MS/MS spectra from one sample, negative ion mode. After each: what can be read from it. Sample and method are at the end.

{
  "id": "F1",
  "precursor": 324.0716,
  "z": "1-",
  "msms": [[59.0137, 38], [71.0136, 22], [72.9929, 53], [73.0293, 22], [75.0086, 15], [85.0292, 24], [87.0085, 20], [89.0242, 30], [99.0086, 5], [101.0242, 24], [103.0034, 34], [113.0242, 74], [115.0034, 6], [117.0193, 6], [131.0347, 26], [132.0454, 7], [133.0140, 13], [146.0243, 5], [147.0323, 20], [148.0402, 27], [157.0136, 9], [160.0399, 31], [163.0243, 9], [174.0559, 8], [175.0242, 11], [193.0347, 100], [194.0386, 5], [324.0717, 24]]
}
Likely formula C14H15NO8 ([M-H]-, ion C14H14NO8-). It comes off at 4.4 min. Energy setting: 35.
Annotated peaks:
- 59.0137 C2H3O2-
- 71.0136 C3H3O2-
- 72.9929 C2HO3-
- 73.0293 C3H5O2-
- 75.0086 C2H3O3-
- 85.0292 C4H5O2-
- 87.0085 C3H3O3-
- 89.0242 C3H5O3-
- 99.0086 C4H3O3-
- 101.0242 C4H5O3-
- 103.0034 C3H3O4-
- 113.0242 C5H5O3-
- 115.0034 C4H3O4-
- 117.0193 C4H5O4-
- 131.0347 C5H7O4-
- 132.0454 C8H6NO-
- 133.0140 C4H5O5-
- 147.0323 C8H5NO2-•
- 148.0402 C8H6NO2-
- 157.0136 C6H5O5-
- 160.0399 C9H6NO2-
- 163.0243 C5H7O6-
- 174.0559 C10H8NO2-
- 175.0242 C6H7O6-
- 193.0347 C6H9O7-
- 324.0717 C14H14NO8- precursor

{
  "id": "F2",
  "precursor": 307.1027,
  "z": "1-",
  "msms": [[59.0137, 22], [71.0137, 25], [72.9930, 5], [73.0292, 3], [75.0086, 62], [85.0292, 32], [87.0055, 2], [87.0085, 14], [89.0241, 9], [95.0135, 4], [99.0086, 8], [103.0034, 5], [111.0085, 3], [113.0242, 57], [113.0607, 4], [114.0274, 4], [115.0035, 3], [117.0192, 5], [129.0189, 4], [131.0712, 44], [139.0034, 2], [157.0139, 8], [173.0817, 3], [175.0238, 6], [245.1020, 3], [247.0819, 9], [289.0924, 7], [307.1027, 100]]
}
The ion is C12H19O9-. It comes off at 4.4 min. Energy setting: 35.
Annotated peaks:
- 59.0137 C2H3O2-
- 71.0137 C3H3O2-
- 72.9930 C2HO3-
- 73.0292 C3H5O2-
- 75.0086 C2H3O3-
- 85.0292 C4H5O2-
- 87.0085 C3H3O3-
- 89.0241 C3H5O3-
- 95.0135 C5H3O2-
- 99.0086 C4H3O3-
- 103.0034 C3H3O4-
- 111.0085 C5H3O3-
- 113.0242 C5H5O3-
- 113.0607 C6H9O2-
- 115.0035 C4H3O4-
- 117.0192 C4H5O4-
- 129.0189 C5H5O4-
- 131.0712 C6H11O3-
- 157.0139 C6H5O5-
- 173.0817 C8H13O4-
- 175.0238 C6H7O6-
- 245.1020 C11H17O6- loss of CH2O3
- 247.0819 C10H15O7- loss of C2H4O2
- 289.0924 C12H17O8- loss of H2O
- 307.1027 C12H19O9- precursor

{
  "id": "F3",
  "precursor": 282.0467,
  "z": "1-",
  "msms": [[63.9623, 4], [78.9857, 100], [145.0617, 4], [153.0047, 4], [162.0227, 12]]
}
Likely formula C9H17NO5S2 ([M-H]-, ion C9H16NO5S2-). It comes off at 4.4 min. Energy setting: 35.
Structure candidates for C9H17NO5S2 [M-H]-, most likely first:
- CC(=O)NC(CSCCCS(C)(=O)=O)C(=O)O (in silico): 21%
- not listed: 79%
Annotated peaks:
- 78.9857 CH3O2S-
- 153.0047 C4H9O2S2-
- 162.0227 C5H8NO3S-

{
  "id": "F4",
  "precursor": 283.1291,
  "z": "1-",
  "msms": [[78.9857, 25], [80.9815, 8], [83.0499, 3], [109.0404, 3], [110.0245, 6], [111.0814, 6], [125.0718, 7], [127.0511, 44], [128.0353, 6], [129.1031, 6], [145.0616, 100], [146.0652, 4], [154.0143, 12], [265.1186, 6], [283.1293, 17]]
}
Likely formula C13H20N2O5 ([M-H]-, ion C13H19N2O5-). It comes off at 4.4 min. Energy setting: 35.
Annotated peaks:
- 110.0245 C5H4NO2-
- 111.0814 C7H11O-
- 125.0718 C6H9N2O-
- 127.0511 C5H7N2O2-
- 128.0353 C5H6NO3-
- 129.1031 C6H13N2O-
- 145.0616 C5H9N2O3-
- 154.0143 C6H4NO4-
- 265.1186 C13H17N2O4- loss of H2O
- 283.1293 C13H19N2O5- precursor

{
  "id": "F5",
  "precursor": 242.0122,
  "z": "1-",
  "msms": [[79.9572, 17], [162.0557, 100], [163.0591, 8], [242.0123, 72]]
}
Likely formula C9H9NO5S ([M-H]-, ion C9H8NO5S-). It comes off at 4.5 min. Energy setting: 35.
Annotated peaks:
- 162.0557 C9H8NO2- loss of SO3
- 242.0123 C9H8NO5S- precursor

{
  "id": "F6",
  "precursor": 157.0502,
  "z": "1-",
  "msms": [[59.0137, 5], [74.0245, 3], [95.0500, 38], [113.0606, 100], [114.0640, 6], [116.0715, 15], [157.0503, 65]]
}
Likely formula C7H10O4 ([M-H]-, ion C7H9O4-). It comes off at 4.5 min. Energy setting: 35.
Structure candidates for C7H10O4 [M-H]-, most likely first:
- hept-2-enedioic acid, O=C(O)C=CCCCC(=O)O: 19%
- 4-hydroxy-3-oxocyclohexane-1-carboxylic acid, O=C1CC(C(=O)O)CCC1O: 4%
- not listed: 77%
Annotated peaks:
- 59.0137 C2H3O2- loss of C5H6O2
- 95.0500 C6H7O- loss of CH2O3
- 113.0606 C6H9O2- loss of CO2
- 157.0503 C7H9O4- precursor

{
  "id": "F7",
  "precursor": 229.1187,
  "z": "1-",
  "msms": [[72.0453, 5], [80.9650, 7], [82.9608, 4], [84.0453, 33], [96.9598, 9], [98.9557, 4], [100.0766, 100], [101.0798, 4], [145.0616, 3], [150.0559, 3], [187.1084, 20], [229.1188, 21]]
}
Likely formula C10H18N2O4 ([M-H]-, ion C10H17N2O4-). It comes off at 4.5 min. Energy setting: 35.
Annotated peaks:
- 72.0453 C3H6NO-
- 84.0453 C4H6NO-
- 100.0766 C5H10NO-
- 187.1084 C8H15N2O3- loss of C2H2O
- 229.1188 C10H17N2O4- precursor

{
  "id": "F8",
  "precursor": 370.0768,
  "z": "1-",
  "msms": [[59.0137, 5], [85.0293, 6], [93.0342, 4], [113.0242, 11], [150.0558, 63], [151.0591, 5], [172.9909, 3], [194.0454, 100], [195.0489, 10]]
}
The ion is C15H16NO10-. It comes off at 4.5 min. Energy setting: 35.
Annotated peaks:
- 59.0137 C2H3O2-
- 85.0293 C4H5O2-
- 113.0242 C5H5O3-
- 150.0558 C8H8NO2-
- 194.0454 C9H8NO4-

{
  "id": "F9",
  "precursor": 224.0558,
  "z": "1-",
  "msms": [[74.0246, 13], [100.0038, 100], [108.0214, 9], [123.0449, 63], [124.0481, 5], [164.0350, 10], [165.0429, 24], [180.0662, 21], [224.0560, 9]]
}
The ion is C10H10NO5-. It comes off at 4.6 min. Energy setting: 35.
Annotated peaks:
- 74.0246 C2H4NO2-
- 100.0038 C3H2NO3-
- 123.0449 C7H7O2-
- 164.0350 C8H6NO3- loss of C2H4O2
- 165.0429 C8H7NO3-•
- 180.0662 C9H10NO3- loss of CO2
- 224.0560 C10H10NO5- precursor

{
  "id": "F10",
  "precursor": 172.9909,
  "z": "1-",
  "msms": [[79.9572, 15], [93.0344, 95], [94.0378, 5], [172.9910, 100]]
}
Phenylsulfate, O=S(=O)(O)Oc1ccccc1; C6H6O4S, [M-H]-. No standard was run. Likely class: Organic sulfuric acids and derivatives. It comes off at 4.6 min. Energy setting: 35.
Structure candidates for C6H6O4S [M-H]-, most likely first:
- Phenylsulfate, O=S(=O)(O)Oc1ccccc1: 94%
- not listed: 6%
Annotated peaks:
- 93.0344 C6H5O- (piece *Oc1ccccc1)
- 172.9910 C6H5O4S- precursor

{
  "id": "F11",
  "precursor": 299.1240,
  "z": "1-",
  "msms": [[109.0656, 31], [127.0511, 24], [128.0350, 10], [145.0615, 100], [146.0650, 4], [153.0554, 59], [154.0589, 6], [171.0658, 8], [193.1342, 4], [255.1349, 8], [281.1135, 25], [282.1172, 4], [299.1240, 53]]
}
The ion is C13H19N2O6-. It comes off at 4.6 min. Energy setting: 35.
Annotated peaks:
- 109.0656 C7H9O-
- 127.0511 C5H7N2O2-
- 128.0350 C5H6NO3-
- 145.0615 C5H9N2O3-
- 153.0554 C8H9O3-
- 171.0658 C8H11O4-
- 193.1342 C11H17N2O-
- 255.1349 C12H19N2O4- loss of CO2
- 281.1135 C13H17N2O5- loss of H2O
- 299.1240 C13H19N2O6- precursor

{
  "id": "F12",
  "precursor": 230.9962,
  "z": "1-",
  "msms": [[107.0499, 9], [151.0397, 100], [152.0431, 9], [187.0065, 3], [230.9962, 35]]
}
Likely formula C8H8O6S ([M-H]-, ion C8H7O6S-). It comes off at 4.6 min. Energy setting: 35.
Structure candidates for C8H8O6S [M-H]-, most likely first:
- 2-[4-(sulfooxy)phenyl]acetic acid, O=C(O)Cc1ccc(OS(=O)(=O)O)cc1: 35%
- 3-Hydroxyphenylaceitic acid sulfate, O=C(O)Cc1cccc(OS(=O)(=O)O)c1: 4%
- not listed: 61%
Annotated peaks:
- 107.0499 C7H7O-
- 151.0397 C8H7O3- loss of SO3
- 230.9962 C8H7O6S- precursor

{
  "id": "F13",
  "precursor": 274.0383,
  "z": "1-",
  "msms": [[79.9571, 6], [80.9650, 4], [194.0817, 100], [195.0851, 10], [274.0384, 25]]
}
Likely formula C10H13NO6S ([M-H]-, ion C10H12NO6S-). It comes off at 4.6 min. Energy setting: 35.
Annotated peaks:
- 80.9650 HO3S-
- 194.0817 C10H12NO3- loss of SO3
- 274.0384 C10H12NO6S- precursor

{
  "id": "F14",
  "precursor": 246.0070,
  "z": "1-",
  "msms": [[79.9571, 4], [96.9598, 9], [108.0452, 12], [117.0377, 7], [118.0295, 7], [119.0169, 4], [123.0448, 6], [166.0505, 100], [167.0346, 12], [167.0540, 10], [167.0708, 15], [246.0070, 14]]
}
Likely formula C8H9NO6S ([M-H]-, ion C8H8NO6S-). Likely class: Organic sulfuric acids and derivatives. It comes off at 4.7 min. Energy setting: 35.
Structure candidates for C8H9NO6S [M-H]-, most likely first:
- HHPAA sulfate, O=C(CO)Nc1ccccc1OS(=O)(=O)O: 62%
- not listed: 38%
Annotated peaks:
- 96.9598 HO4S-
- 108.0452 C6H6NO-
- 118.0295 C7H4NO-
- 123.0448 C7H7O2-
- 166.0505 C8H8NO3- loss of SO3
- 167.0346 C8H7O4- loss of HNO2S
- 246.0070 C8H8NO6S- precursor

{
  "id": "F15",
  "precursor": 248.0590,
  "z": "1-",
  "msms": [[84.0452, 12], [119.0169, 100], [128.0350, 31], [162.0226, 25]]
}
The ion is C9H14NO5S-. It comes off at 4.7 min. Energy setting: 35.
Annotated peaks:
- 84.0452 C4H6NO-
- 119.0169 C4H7O2S-
- 128.0350 C5H6NO3-
- 162.0226 C5H8NO3S- loss of C4H6O2

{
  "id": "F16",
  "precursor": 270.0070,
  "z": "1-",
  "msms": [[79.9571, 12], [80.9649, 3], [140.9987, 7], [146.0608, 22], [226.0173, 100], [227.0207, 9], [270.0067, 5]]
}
Likely formula C10H9NO6S ([M-H]-, ion C10H8NO6S-). It comes off at 4.8 min. Energy setting: 35.
Structure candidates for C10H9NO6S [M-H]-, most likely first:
- O=C(O)Cc1c[nH]c2ccc(OS(=O)(=O)O)cc12: 11%
- not listed: 89%
Annotated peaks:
- 146.0608 C9H8NO-
- 226.0173 C9H8NO4S- loss of CO2
- 270.0067 C10H8NO6S- precursor

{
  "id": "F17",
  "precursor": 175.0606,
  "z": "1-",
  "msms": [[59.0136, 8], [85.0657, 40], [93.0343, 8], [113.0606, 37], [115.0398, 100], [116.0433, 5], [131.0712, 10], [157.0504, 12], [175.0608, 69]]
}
Level 2: 2-Isopropylmalic acid | C7H12O5 | [M-H]- | CC(C)C(O)(CC(=O)O)C(=O)O. It comes off at 4.8 min. Energy setting: 35.
Annotated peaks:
- 59.0136 C2H3O2- acetate or sugar cross-ring ion
- 85.0657 C5H9O- loss of C2H2O4
- 113.0606 C6H9O2- loss of CH2O3
- 115.0398 C5H7O3- (piece *C(O)(C(=O)O)C(C)C)
- 131.0712 C6H11O3- loss of CO2
- 157.0504 C7H9O4- loss of H2O
- 175.0608 C7H11O5- precursor

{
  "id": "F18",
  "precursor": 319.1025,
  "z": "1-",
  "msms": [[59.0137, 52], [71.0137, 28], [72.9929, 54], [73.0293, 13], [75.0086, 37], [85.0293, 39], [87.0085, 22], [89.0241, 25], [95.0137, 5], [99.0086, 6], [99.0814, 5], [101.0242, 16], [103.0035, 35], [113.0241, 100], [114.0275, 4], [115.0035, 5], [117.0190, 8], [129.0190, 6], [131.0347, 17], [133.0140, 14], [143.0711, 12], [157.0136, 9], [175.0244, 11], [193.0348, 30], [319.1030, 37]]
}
Likely formula C13H20O9 ([M-H]-, ion C13H19O9-). It comes off at 4.8 min. Energy setting: 35.
Annotated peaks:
- 59.0137 C2H3O2-
- 71.0137 C3H3O2-
- 72.9929 C2HO3-
- 73.0293 C3H5O2-
- 75.0086 C2H3O3-
- 85.0293 C4H5O2-
- 87.0085 C3H3O3-
- 89.0241 C3H5O3-
- 95.0137 C5H3O2-
- 99.0086 C4H3O3-
- 99.0814 C6H11O-
- 101.0242 C4H5O3-
- 103.0035 C3H3O4-
- 113.0241 C5H5O3-
- 115.0035 C4H3O4-
- 117.0190 C4H5O4-
- 129.0190 C5H5O4-
- 131.0347 C5H7O4-
- 133.0140 C4H5O5-
- 143.0711 C7H11O3-
- 157.0136 C6H5O5-
- 175.0244 C6H7O6-
- 193.0348 C6H9O7-
- 319.1030 C13H19O9- precursor

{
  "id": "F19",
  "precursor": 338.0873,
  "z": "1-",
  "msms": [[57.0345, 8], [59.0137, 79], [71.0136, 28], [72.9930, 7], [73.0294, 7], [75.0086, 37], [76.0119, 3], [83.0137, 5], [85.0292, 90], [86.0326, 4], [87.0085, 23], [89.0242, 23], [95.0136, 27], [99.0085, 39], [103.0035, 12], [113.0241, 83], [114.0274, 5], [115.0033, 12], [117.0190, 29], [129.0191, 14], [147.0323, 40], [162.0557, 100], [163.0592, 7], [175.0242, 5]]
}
Likely formula C15H17NO8 ([M-H]-, ion C15H16NO8-). It comes off at 4.8 min. Energy setting: 35.
Annotated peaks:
- 57.0345 C3H5O-
- 59.0137 C2H3O2-
- 71.0136 C3H3O2-
- 72.9930 C2HO3-
- 73.0294 C3H5O2-
- 75.0086 C2H3O3-
- 83.0137 C4H3O2-
- 85.0292 C4H5O2-
- 87.0085 C3H3O3-
- 89.0242 C3H5O3-
- 95.0136 C5H3O2-
- 99.0085 C4H3O3-
- 103.0035 C3H3O4-
- 113.0241 C5H5O3-
- 115.0033 C4H3O4-
- 117.0190 C4H5O4-
- 129.0191 C5H5O4-
- 147.0323 C8H5NO2-•
- 162.0557 C9H8NO2-
- 175.0242 C6H7O6-

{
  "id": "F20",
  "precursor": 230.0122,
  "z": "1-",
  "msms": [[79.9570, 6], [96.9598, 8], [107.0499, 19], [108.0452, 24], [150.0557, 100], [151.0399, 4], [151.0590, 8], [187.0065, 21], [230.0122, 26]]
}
Likely formula C8H9NO5S ([M-H]-, ion C8H8NO5S-). It comes off at 4.8 min. Energy setting: 35.
Structure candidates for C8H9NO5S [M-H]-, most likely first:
- (3-acetamidophenyl) hydrogen sulfate, CC(=O)Nc1cccc(OS(=O)(=O)O)c1: 10%
- Captan SO3, O=C1N=C(OS(=O)(=O)O)C2CC=CCC12: 6%
- NC(=O)Cc1cccc(OS(=O)(=O)O)c1 (in silico): 5%
- not listed: 79%
Annotated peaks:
- 96.9598 HO4S-
- 107.0499 C7H7O-
- 108.0452 C6H6NO-
- 150.0557 C8H8NO2- loss of SO3
- 151.0399 C8H7O3- loss of HNO2S
- 187.0065 C7H7O4S- loss of HNCO
- 230.0122 C8H8NO5S- precursor

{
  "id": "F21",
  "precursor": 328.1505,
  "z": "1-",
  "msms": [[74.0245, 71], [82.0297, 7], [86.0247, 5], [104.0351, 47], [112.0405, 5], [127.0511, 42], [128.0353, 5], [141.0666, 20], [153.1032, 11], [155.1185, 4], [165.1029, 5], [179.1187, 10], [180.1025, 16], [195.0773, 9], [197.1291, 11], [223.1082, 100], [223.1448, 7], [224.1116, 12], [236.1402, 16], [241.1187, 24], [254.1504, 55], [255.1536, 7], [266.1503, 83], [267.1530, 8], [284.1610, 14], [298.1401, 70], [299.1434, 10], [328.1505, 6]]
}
Likely formula C14H23N3O6 ([M-H]-, ion C14H22N3O6-). It comes off at 4.8 min. Energy setting: 35.
Annotated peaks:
- 74.0245 C2H4NO2-
- 82.0297 C4H4NO-
- 86.0247 C3H4NO2-
- 104.0351 C3H6NO3-
- 112.0405 C5H6NO2-
- 127.0511 C5H7N2O2-
- 128.0353 C5H6NO3-
- 141.0666 C6H9N2O2-
- 153.1032 C8H13N2O-
- 155.1185 C8H15N2O-
- 165.1029 C9H13N2O-
- 179.1187 C10H15N2O-
- 180.1025 C10H14NO2-
- 195.0773 C9H11N2O3-
- 197.1291 C10H17N2O2-
- 223.1082 C11H15N2O3-
- 223.1448 C12H19N2O2-
- 236.1402 C12H18N3O2- loss of C2H4O4
- 241.1187 C11H17N2O4- loss of C3H5NO2
- 254.1504 C12H20N3O3- loss of C2H2O3
- 266.1503 C13H20N3O3- loss of CH2O3
- 284.1610 C13H22N3O4- loss of CO2
- 298.1401 C13H20N3O5- loss of CH2O
- 328.1505 C14H22N3O6- precursor

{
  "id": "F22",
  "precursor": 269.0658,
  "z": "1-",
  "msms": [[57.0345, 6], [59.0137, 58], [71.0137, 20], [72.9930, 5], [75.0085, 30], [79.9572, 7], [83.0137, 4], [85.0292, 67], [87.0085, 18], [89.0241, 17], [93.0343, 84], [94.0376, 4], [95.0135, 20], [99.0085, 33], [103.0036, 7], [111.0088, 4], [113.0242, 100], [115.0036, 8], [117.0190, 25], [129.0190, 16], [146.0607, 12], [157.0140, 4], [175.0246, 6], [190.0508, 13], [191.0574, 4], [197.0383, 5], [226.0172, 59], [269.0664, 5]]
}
Putatively Phenyl glucuronide (C12H14O7, [M-H]-): O=C(O)C1OC(Oc2ccccc2)C(O)C(O)C1O Stereochemistry is not determined. It comes off at 4.9 min. Energy setting: 35.
Annotated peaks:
- 57.0345 C3H5O-
- 59.0137 C2H3O2-
- 71.0137 C3H3O2-
- 72.9930 C2HO3-
- 75.0085 C2H3O3-
- 83.0137 C4H3O2-
- 85.0292 C4H5O2-
- 87.0085 C3H3O3-
- 89.0241 C3H5O3-
- 93.0343 C6H5O-
- 95.0135 C5H3O2-
- 99.0085 C4H3O3-
- 103.0036 C3H3O4-
- 111.0088 C5H3O3-
- 113.0242 C5H5O3-
- 115.0036 C4H3O4-
- 117.0190 C4H5O4-
- 129.0190 C5H5O4-
- 175.0246 C6H7O6- loss of C6H6O
- 269.0664 C12H13O7- precursor

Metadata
Instrument: Thermo Orbitrap Exploris 480
This injection: run type: pooled QC; chromatography: Reversed phase; ACQUITY UPLC HSS C18 (100 x 2.1mm,1.8um); material: Urine
Data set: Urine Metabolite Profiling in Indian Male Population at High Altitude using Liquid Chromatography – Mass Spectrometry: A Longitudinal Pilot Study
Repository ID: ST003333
